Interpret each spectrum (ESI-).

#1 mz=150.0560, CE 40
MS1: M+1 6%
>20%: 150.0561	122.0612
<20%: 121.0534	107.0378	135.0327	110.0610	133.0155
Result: C8H8NO2-; most likely C8H9NO2 as [M-H]-. No structure assigned. Observed at 0.9 min.
Annotated peaks: 107.0378 = C6H5NO-•; 121.0534 = C7H7NO-•; 122.0612 = C7H8NO- (loss of CO); 135.0327 = C7H5NO2-•; 150.0561 = precursor

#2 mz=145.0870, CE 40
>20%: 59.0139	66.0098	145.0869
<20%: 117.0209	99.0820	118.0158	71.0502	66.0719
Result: The ion is C7H13O3-. Observed at 1.0 min.
Annotated peaks: 59.0139 = C2H3O2- (loss of C5H10O); 71.0502 = C4H7O- (loss of C3H6O2); 99.0820 = C6H11O- (loss of CH2O2); 145.0869 = precursor

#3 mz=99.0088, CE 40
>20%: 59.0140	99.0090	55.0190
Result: C4H3O3-; most likely C4H4O3 as [M-H]-. No structure assigned. Observed at 1.7 min.
Annotated peaks: 55.0190 = C3H3O- (loss of CO2); 99.0090 = precursor
Possible structures for C4H4O3 [M-H]- (probability): Succinic anhydride, O=C1CCC(=O)O1: 15%; other: 85%

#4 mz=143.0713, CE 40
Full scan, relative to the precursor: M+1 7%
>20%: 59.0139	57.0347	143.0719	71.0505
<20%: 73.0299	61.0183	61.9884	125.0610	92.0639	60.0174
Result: C7H11O3-; most likely C7H12O3 as [M-H]-. No structure assigned. Observed at 1.4 min.
Annotated peaks: 57.0347 = C3H5O- (loss of C4H6O2); 59.0139 = C2H3O2- (loss of C5H8O); 71.0505 = C4H7O- (loss of C3H4O2); 73.0299 = C3H5O2- (loss of C4H6O); 125.0610 = C7H9O2- (loss of H2O); 143.0719 = precursor

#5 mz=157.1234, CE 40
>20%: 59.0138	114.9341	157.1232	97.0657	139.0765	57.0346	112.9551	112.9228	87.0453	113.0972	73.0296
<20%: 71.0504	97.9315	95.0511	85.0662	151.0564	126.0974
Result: C9H17O2-; most likely C9H18O2 as [M-H]-. No structure assigned. Observed at 1.0 min.
Annotated peaks: 57.0346 = C3H5O-; 59.0138 = C2H3O2- (loss of C7H14); 71.0504 = C4H7O- (loss of C5H10O); 73.0296 = C3H5O2- (loss of C6H12); 85.0662 = C5H9O- (loss of C4H8O); 87.0453 = C4H7O2- (loss of C5H10); 95.0511 = C6H7O- (loss of C3H10O); 97.0657 = C6H9O- (loss of C3H8O); 113.0972 = C7H13O- (loss of C2H4O); 157.1232 = precursor
Possible structures for C9H18O2 [M-H]- (probability): Heptyl acetate, CCCCCCCOC(C)=O: 11%; Ethyl heptanoate, CCCCCCC(=O)OCC: 10%; Methyl n-octanoate, CCCCCCCC(=O)OC: 8%; Hexyl propionate, CCCCCCOC(=O)CC: 4%; other: 67%

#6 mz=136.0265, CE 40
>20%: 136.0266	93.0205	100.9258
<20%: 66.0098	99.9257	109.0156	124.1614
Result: C4H2N5O-; most likely C4H3N5O as [M-H]-. No structure assigned. Observed at 1.1 min.

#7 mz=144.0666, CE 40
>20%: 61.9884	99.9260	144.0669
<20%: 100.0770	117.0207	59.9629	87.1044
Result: The ion is C6H10NO3-. Observed at 2.1 min.
Annotated peaks: 100.0770 = C5H10NO- (loss of CO2); 144.0669 = precursor

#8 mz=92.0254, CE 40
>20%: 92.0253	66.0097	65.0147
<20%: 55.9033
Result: C4H2N3-; most likely C4H3N3 as [M-H]-. No structure assigned. Observed at 1.4 min.
Annotated peaks: 65.0147 = C3HN2- (loss of HCN); 92.0253 = precursor

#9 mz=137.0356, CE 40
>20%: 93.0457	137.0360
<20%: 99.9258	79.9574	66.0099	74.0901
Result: C6H5N2O2-; most likely C6H6N2O2 as [M-H]-. No structure assigned. Observed at 2.1 min.
Annotated peaks: 93.0457 = C5H5N2- (loss of CO2); 137.0360 = precursor
Possible structures for C6H6N2O2 [M-H]- (probability): Urocanic acid, O=C(O)C=Cc1cnc[nH]1: 34%; 6-aminonicotinic acid, Nc1ccc(C(=O)O)cn1: 4%; other: 62%

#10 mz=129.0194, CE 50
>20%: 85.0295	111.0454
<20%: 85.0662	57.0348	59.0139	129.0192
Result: The ion is C5H5O4-. Observed at 1.7 min.
Annotated peaks: 57.0348 = C3H5O- (loss of C2O3); 59.0139 = C2H3O2- (loss of C3H2O2); 85.0295 = C4H5O2- (loss of CO2); 129.0192 = precursor

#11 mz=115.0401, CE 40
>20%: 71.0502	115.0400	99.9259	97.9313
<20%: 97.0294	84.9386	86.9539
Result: C5H7O3-; most likely C5H8O3 as [M-H]-. No structure assigned. Observed at 2.1 min.
Annotated peaks: 71.0502 = C4H7O- (loss of CO2); 97.0294 = C5H5O2- (loss of H2O); 115.0400 = precursor
Possible structures for C5H8O3 [M-H]- (probability): 3-Oxopentanoic acid, CCC(=O)CC(=O)O: 29%; Levulinic acid, CC(=O)CCC(=O)O: 10%; 5-oxopentanoate, O=CCCCC(=O)O: 7%; 2-hydroxy-3-methylbut-3-enoic acid, C=C(C)C(O)C(=O)O: 5%; other: 49%

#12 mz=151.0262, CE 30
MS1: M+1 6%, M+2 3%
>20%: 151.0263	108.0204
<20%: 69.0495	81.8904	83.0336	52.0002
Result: C5H3N4O2-; most likely C5H4N4O2 as [M-H]-. No structure assigned. Observed at 1.8 min.
Annotated peaks: 108.0204 = C4H2N3O- (loss of HNCO); 151.0263 = precursor
Possible structures for C5H4N4O2 [M-H]- (probability): Oxypurinol, O=c1nc2[nH][nH]cc-2c(=O)[nH]1: 48%; other: 52%

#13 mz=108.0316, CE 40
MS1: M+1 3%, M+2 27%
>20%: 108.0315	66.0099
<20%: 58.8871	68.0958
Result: C3H2N5-; most likely C3H3N5 as [M-H]-. No structure assigned. Observed at 1.9 min.

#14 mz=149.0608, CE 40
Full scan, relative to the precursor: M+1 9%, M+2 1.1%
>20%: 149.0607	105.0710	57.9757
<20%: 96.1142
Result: C9H9O2-; most likely C9H10O2 as [M-H]-. No structure assigned. Observed at 0.9 min.
Annotated peaks: 105.0710 = C8H9- (loss of CO2); 149.0607 = precursor
Possible structures for C9H10O2 [M-H]- (probability): Hydratropic acid, CC(C(=O)O)c1ccccc1: 30%; 2,4-dimethylbenzoic acid, Cc1ccc(C(=O)O)c(C)c1: 6%; 3,4-Dimethylbenzoic acid, Cc1ccc(C(=O)O)cc1C: 3%; other: 61%

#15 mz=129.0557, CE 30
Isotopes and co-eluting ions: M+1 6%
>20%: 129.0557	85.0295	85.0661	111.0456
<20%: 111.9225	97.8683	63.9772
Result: The ion is C6H9O3-. Observed at 1.7 min.
Annotated peaks: 85.0295 = C4H5O2- (loss of C2H4O); 85.0661 = C5H9O- (loss of CO2); 111.0456 = C6H7O2- (loss of H2O); 129.0557 = precursor

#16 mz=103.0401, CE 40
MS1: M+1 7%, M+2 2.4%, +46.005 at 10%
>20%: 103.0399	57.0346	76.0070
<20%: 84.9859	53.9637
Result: The ion is C4H7O3-. Observed at 2.1 min.
Annotated peaks: 57.0346 = C3H5O- (loss of CH2O2); 103.0399 = precursor

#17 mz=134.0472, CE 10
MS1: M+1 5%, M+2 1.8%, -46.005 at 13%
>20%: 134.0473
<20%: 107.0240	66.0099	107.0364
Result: The ion is C5H4N5-. Observed at 1.2 min.
Annotated peaks: 107.0364 = C4H3N4- (loss of HCN); 134.0473 = precursor

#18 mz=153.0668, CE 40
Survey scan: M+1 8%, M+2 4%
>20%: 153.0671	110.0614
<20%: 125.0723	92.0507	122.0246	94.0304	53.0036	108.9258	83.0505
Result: C7H9N2O2-; most likely C7H10N2O2 as [M-H]-. No structure assigned. Observed at 2.5 min.
Annotated peaks: 53.0036 = C3HO-; 83.0505 = C5H7O- (loss of C2H2N2O); 92.0507 = C6H6N- (loss of CH3NO2); 94.0304 = C5H4NO- (loss of C2H5NO); 110.0614 = C6H8NO- (loss of HNCO); 122.0246 = C6H4NO2- (loss of CH5N); 125.0723 = C6H9N2O- (loss of CO); 153.0671 = precursor

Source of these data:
Mass spectrometer: Thermo Orbitrap Exploris 120
Run type: pooled QC
Sample: material: Colon; chromatography: HILIC; Atlantis Premier BEH Z-HILIC Column (2.1 × 100 mm, 1.7 μm)
Project: Metabolic Flux Analysis of Glycolysis and the Pentose Phosphate Pathway Using U-¹³C-Glucose Stable Isotope Tracing in WT type and TIGAR-knockout HIEC-6 cells
